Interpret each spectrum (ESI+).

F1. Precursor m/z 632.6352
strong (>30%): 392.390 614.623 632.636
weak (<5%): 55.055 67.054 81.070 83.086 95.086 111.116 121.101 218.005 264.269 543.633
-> The ion is C42H82NO2+.
Peak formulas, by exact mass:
  m/z 83.086 C6H11+
  m/z 121.101 C9H13+
  m/z 392.390 C26H50NO+
  m/z 614.623 C42H80NO+
  m/z 632.636 C42H82NO2+ precursor

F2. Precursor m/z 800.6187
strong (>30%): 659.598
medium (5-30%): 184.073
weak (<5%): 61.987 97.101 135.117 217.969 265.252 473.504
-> The ion is C45H87NO8P+. Class: Glycerophospholipids.
Peak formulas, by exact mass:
  m/z 184.073 C5H15NO4P+
  m/z 659.598 C43H79O4+

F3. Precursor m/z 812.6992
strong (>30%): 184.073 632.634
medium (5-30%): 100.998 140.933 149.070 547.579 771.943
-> Not annotated.

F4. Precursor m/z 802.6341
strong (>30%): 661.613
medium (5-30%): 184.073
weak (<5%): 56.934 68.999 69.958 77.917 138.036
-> The ion is C45H89NO8P+. Class: Glycerophospholipids.
Peak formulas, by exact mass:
  m/z 184.073 C5H15NO4P+
  m/z 661.613 C43H81O4+

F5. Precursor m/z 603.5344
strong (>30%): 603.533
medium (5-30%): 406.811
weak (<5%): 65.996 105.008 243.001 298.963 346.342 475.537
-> No annotation.

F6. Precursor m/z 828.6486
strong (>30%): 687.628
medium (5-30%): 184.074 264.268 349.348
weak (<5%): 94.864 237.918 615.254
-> The ion is C47H91NO8P+. Class: Glycerophospholipids.
Peak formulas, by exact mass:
  m/z 184.074 C5H15NO4P+
  m/z 264.268 C18H34N+
  m/z 349.348 C24H45O+
  m/z 687.628 C45H83O4+

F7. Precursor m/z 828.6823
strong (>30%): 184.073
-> Level 3: PC O-40:2 | C48H94NO7P | [M+H]+.
Peak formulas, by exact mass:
  m/z 184.073 C5H15NO4P+

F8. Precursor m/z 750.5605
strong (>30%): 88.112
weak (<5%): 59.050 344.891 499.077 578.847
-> Not annotated.

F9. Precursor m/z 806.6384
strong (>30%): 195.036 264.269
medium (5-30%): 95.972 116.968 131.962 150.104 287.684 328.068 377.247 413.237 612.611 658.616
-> Not annotated.

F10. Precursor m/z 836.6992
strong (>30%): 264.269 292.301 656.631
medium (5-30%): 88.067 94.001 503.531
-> Fragments are those of a hexosylceramide. Mass fits HexCer 44:3;O2, C50H93NO8, as [M+H]+.
Peak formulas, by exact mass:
  m/z 264.269 C18H34N+
  m/z 292.301 C20H38N+

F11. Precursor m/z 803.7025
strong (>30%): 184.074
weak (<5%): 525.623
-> sphingomyelin; SM 41:0;O2; C46H95N2O6P; [M+H]+. Sum composition; the individual chains are not resolved.
Peak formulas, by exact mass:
  m/z 184.074 C5H15NO4P+

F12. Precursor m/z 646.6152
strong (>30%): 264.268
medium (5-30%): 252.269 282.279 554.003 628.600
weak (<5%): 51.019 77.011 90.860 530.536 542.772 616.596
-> ceramide; Cer 18:1;O2/24:2; C42H79NO3; [M+H]+.
Peak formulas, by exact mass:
  m/z 252.269 C17H34N+
  m/z 264.268 C18H34N+
  m/z 282.279 C18H36NO+

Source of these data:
Source: Homo sapiens
Mass spectrometer: Thermo Q Exactive Orbitrap
Study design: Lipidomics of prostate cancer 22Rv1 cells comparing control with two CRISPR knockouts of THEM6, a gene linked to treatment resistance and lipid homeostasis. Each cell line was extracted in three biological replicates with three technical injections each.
Extract: butanol-methanol 1:1
Material: prostate cancer cells
Strain: 22Rv1
Genotype: wild type control
Sample: condition: 22rv1_CTL
Dataset: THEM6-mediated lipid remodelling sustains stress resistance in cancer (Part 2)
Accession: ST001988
